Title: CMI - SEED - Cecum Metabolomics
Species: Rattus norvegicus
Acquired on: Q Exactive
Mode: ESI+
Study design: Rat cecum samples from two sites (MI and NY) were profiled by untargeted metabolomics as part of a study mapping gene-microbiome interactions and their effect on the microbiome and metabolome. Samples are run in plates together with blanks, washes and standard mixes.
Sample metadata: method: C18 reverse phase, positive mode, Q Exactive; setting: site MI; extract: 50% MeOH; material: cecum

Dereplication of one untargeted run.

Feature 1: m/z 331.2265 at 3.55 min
85.065 ... 287 = C5H9O+
95.085 ... 71 = C7H11+
105.069 ... 52 = C8H9+
107.085 ... 63 = C8H11+
121.101 ... 75 = C9H13+
193.123 ... 49 = C12H17O2+
213.128 ... 48 = C15H17O+
231.138 ... 53 = C15H19O2+
271.205 ... 57 = C19H27O+
275.945 ... 45
277.194 ... 60
295.205 ... 226 = C21H27O+
313.215 ... 376 = C21H29O2+
331.226 ... 1000 = precursor
-> Composition C21H31O3+; not identified further. Likely class: Steroids and steroid derivatives.

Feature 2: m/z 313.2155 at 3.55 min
85.065 ... 464 = C5H9O+
93.070 ... 61 = C7H9+
95.085 ... 68 = C7H11+
105.069 ... 77 = C8H9+
107.049 ... 82 = C7H7O+
157.101 ... 72 = C12H13+
225.163 ... 73 = C17H21+
231.138 ... 96 = C15H19O2+
248.900 ... 59
266.909 ... 67
285.184 ... 286 = C19H25O2+
295.095 ... 79
295.205 ... 297 = C21H27O+
313.216 ... 1000 = precursor
-> Composition C21H29O2+; not identified further. Likely class: Steroids and steroid derivatives.

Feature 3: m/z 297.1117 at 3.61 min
84.960 ... 48
123.044 ... 39
133.065 ... 1000 = C9H9O+
149.060 ... 118 = C9H9O2+
165.055 ... 135 = C9H9O3+
197.926 ... 31
202.762 ... 30
232.928 ... 269
250.937 ... 50
279.099 ... 50
297.111 ... 312 = precursor
-> Composition C18H17O4+; not identified further.

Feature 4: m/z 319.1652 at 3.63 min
78.010 ... 53
82.088 ... 49
112.986 ... 53 = C4HO4+
148.075 ... 1000 = C9H10NO+
166.086 ... 937 = C9H12NO2+
194.081 ... 462 = C10H12NO3+
236.802 ... 62
273.159 ... 113 = C16H21N2O2+
294.030 ... 59
301.153 ... 99
-> Likely formula C17H22N2O4 ([M+H]+, ion C17H23N2O4+).

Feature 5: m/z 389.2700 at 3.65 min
81.070 ... 280 = C6H9+
95.086 ... 413 = C7H11+
104.071 ... 236
123.080 ... 125 = C8H11O+
145.101 ... 118 = C11H13+
157.101 ... 259 = C12H13+
197.133 ... 141 = C15H17+
211.148 ... 294 = C16H19+
245.154 ... 117 = C16H21O2+
335.237 ... 208 = C24H31O+
353.247 ... 911 = C24H33O2+
354.253 ... 139
371.258 ... 1000 = C24H35O3+
389.269 ... 294 = precursor
-> Composition C24H37O4+; not identified further. Likely class: Steroids and steroid derivatives.
Structure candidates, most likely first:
9(11),(5beta)-Cholenic acid-3alpha-ol-12-one, CC(CCC(=O)O)C1CCC2C3CCC4CC(O)CCC4(C)C3=CC(=O)C12C as [M+H]+, p=0.06
3beta,7alpha,12alpha-Trihydroxychol-5-en-24-oic Acid, CC(CCC(=O)O)C1CCC2C3C(O)C=C4CC(O)CCC4(C)C3CC(O)C12C as [M+H-H2O]+, p=0.05
other, p=0.89

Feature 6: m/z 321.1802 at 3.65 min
55.055 ... 100 = C4H7+
83.086 ... 220 = C6H11+
108.081 ... 685 = C7H10N+
126.091 ... 444 = C7H12NO+
136.075 ... 206 = C8H10NO+
150.091 ... 841 = C9H12NO+
168.102 ... 1000 = C9H14NO2+
178.086 ... 614 = C10H12NO2+
196.097 ... 249 = C10H14NO3+
233.165 ... 112 = C14H21N2O+
261.159 ... 47 = C15H21N2O2+
275.175 ... 378 = C16H23N2O2+
303.170 ... 240 = C17H23N2O3+
321.178 ... 44 = precursor
-> Likely formula C17H24N2O4 ([M+H]+, ion C17H25N2O4+).

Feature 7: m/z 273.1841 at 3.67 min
107.085 ... 132 = C8H11+
121.101 ... 62 = C9H13+
131.085 ... 729 = C10H11+
133.101 ... 55 = C10H13+
145.101 ... 349 = C11H13+
157.101 ... 230 = C12H13+
159.117 ... 206 = C12H15+
171.117 ... 143 = C13H15+
211.148 ... 209 = C16H19+
213.163 ... 782 = C16H21+
214.168 ... 55
227.179 ... 51 = C17H23+
255.175 ... 156 = C18H23O+
273.184 ... 1000 = precursor
-> Composition C18H25O2+; not identified further.

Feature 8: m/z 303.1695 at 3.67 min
55.055 ... 102 = C4H7+
83.086 ... 326 = C6H11+
108.081 ... 323 = C7H10N+
126.091 ... 588 = C7H12NO+
134.096 ... 55 = C9H12N+
136.075 ... 412 = C8H10NO+
150.091 ... 1000 = C9H12NO+
178.086 ... 510 = C10H12NO2+
180.102 ... 333 = C10H14NO2+
185.153 ... 51
233.166 ... 72
261.158 ... 64 = C15H21N2O2+
275.174 ... 280 = C16H23N2O2+
303.168 ... 72 = precursor
-> Composition C17H23N2O3+; not identified further.

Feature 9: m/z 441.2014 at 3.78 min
145.028 ... 249 = C9H5O2+
177.054 ... 1000 = C10H9O3+ feruloyl acylium
178.058 ... 51
248.127 ... 47 = C14H18NO3+ (piece *CCCCNC(=O)C=Cc1ccc(O)c(OC)c1)
265.154 ... 252 = C14H21N2O3+ (piece *NCCCCNC(=O)C=Cc1ccc(O)c(OC)c1)
-> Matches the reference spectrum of Diferuloyl putrescine. Formula C24H28N2O6, ion [M+H]+, structure COc1cc(C=CC(=O)NCCCCNC(=O)C=Cc2ccc(O)c(OC)c2)ccc1O. Compound class: Phenols.

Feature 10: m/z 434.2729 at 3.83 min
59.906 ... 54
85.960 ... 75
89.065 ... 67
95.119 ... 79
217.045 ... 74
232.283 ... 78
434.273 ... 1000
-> No confident match or formula.

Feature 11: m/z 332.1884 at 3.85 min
81.070 ... 483 = C6H9+
95.086 ... 404 = C7H11+
107.086 ... 279 = C8H11+
121.065 ... 284 = C8H9O+
149.133 ... 292 = C11H17+
159.117 ... 396 = C12H15+
173.132 ... 750 = C13H17+
191.144 ... 320 = C13H19O+
201.127 ... 462 = C14H17O+
209.153 ... 273 = C13H21O2+
219.138 ... 1000 = C14H19O2+
237.148 ... 797 = C14H21O3+
255.158 ... 849
315.163 ... 425 = C16H27O4S+
-> Composition C16H30NO4S+; not identified further.

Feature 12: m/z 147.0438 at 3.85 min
64.927 ... 49
91.054 ... 400 = C7H7+
105.070 ... 51
119.049 ... 1000 = C8H7O+
120.052 ... 56
123.964 ... 267
124.015 ... 60
147.044 ... 936 = precursor
-> Composition C9H7O2+; not identified further.

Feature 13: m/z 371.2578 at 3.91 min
81.070 ... 70 = C6H9+
93.070 ... 84 = C7H9+
95.085 ... 260 = C7H11+
105.070 ... 102 = C8H9+
107.086 ... 76 = C8H11+
131.086 ... 81 = C10H11+
145.101 ... 184 = C11H13+
147.117 ... 89 = C11H15+
157.101 ... 108 = C12H13+
159.117 ... 261 = C12H15+
211.148 ... 213 = C16H19+
335.236 ... 174 = C24H31O+
353.247 ... 1000 = C24H33O2+
371.260 ... 914 = precursor
-> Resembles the [M+H-2H2O]+ spectrum of Muricholic acid (CC(CCC(=O)O)C1CCC2C3C(O)C(O)C4CC(O)CCC4(C)C3CCC12C, m/z 373.2737); the precursor differs by -H2. Ion formula C24H35O3+. The formula is firmer than the structure.

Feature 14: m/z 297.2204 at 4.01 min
85.065 ... 98 = C5H9O+
95.085 ... 51 = C7H11+
145.101 ... 55 = C11H13+
157.101 ... 156 = C12H13+
159.116 ... 51 = C12H15+
171.116 ... 126 = C13H15+
185.132 ... 102 = C14H17+
197.132 ... 72 = C15H17+
215.143 ... 133 = C15H19O+
223.148 ... 86 = C17H19+
239.179 ... 56 = C18H23+
241.158 ... 72 = C17H21O+
279.211 ... 205 = C21H27+
297.220 ... 1000 = precursor
-> Composition C21H29O+; not identified further. Likely class: Steroids and steroid derivatives.
Structure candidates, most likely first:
CC(=O)C1CCC2C3=CC=C4C=CCCC4(C)C3CCC12C as [M+H]+, p=0.34
7-Dehydropregnenolone, CC(=O)C1CCC2C3=CC=C4CC(O)CCC4(C)C3CCC12C as [M+H-H2O]+, p=0.18
other, p=0.48

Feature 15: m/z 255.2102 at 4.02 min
81.070 ... 45 = C6H9+
107.085 ... 67 = C8H11+
109.101 ... 43 = C8H13+
121.101 ... 54 = C9H13+
131.085 ... 56 = C10H11+
133.101 ... 42 = C10H13+
145.101 ... 93 = C11H13+
147.117 ... 73 = C11H15+
159.117 ... 105 = C12H15+
161.132 ... 25 = C12H17+
173.132 ... 113 = C13H17+
185.133 ... 40 = C14H17+
199.148 ... 87 = C15H19+
255.210 ... 1000 = precursor
-> Composition C19H27+; not identified further. Likely class: Steroids and steroid derivatives.

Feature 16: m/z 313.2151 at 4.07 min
85.065 ... 134 = C5H9O+
95.085 ... 95 = C7H11+
107.085 ... 77 = C8H11+
145.101 ... 78 = C11H13+
157.101 ... 84 = C12H13+
159.117 ... 112 = C12H15+
171.116 ... 88 = C13H15+
183.117 ... 77 = C14H15+
197.132 ... 96 = C15H17+
211.148 ... 90 = C16H19+
253.194 ... 267 = C19H25+
271.205 ... 124 = C19H27O+
295.205 ... 213 = C21H27O+
313.215 ... 1000 = precursor
-> Composition C21H29O2+; not identified further.
Structure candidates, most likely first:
dydrogesterone, CC(=O)C1CCC2C3C=CC4=CC(=O)CCC4(C)C3CCC12C as [M+H]+, p=0.10
11alpha,12alpha-Epoxy-5beta-pregnane-3,20-dione, CC(=O)C1CCC2C3CCC4CC(=O)CCC4(C)C3C3OC3C12C as [M+H-H2O]+, p=0.07
CC(=O)C1CCC2C3=CCC4CC(=O)CCC4(C)C3CC(O)C12C as [M+H-H2O]+ (in silico), p=0.03
other, p=0.80

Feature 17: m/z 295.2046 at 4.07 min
85.065 ... 94 = C5H9O+
141.069 ... 85 = C11H9+
155.085 ... 102 = C12H11+
197.132 ... 89 = C15H17+
211.147 ... 123 = C16H19+
213.127 ... 167 = C15H17O+
225.127 ... 157 = C16H17O+
225.163 ... 109 = C17H21+
239.142 ... 124 = C17H19O+
251.179 ... 91 = C19H23+
253.195 ... 137 = C19H25+
267.210 ... 163 = C20H27+
277.194 ... 78
295.205 ... 1000 = precursor
-> Composition C21H27O+; not identified further.

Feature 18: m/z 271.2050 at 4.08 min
85.065 ... 122 = C5H9O+
95.085 ... 71 = C7H11+
131.085 ... 77 = C10H11+
133.101 ... 79 = C10H13+
145.100 ... 95 = C11H13+
147.116 ... 100 = C11H15+
159.117 ... 83 = C12H15+
171.116 ... 79 = C13H15+
185.132 ... 84 = C14H17+
197.132 ... 113 = C15H17+
213.164 ... 84 = C16H21+
227.179 ... 108 = C17H23+
253.194 ... 259 = C19H25+
271.205 ... 1000 = precursor
-> Composition C19H27O+; not identified further. Likely class: Steroids and steroid derivatives.

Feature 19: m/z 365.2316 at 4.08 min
93.070 ... 42 = C7H9+
95.086 ... 45 = C7H11+
107.085 ... 88 = C8H11+
121.101 ... 91 = C9H13+
133.101 ... 67 = C10H13+
145.101 ... 42 = C11H13+
163.112 ... 35 = C11H15O+
285.184 ... 34 = C19H25O2+
305.211 ... 120 = C19H29O3+
311.198 ... 38
329.211 ... 35 = C21H29O3+
347.221 ... 392 = C21H31O4+
348.226 ... 70
365.232 ... 1000 = precursor
-> Composition C21H33O5+; not identified further.

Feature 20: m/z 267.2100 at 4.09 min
89.976 ... 30
127.875 ... 34
141.070 ... 153 = C11H9+
155.085 ... 145 = C12H11+
169.101 ... 72 = C13H13+
171.117 ... 52 = C13H15+
183.116 ... 51 = C14H15+
197.132 ... 253 = C15H17+
211.148 ... 335 = C16H19+
213.164 ... 72 = C16H21+
225.164 ... 47 = C17H21+
239.179 ... 51 = C18H23+
267.210 ... 1000 = precursor
-> Composition C20H27+; not identified further.
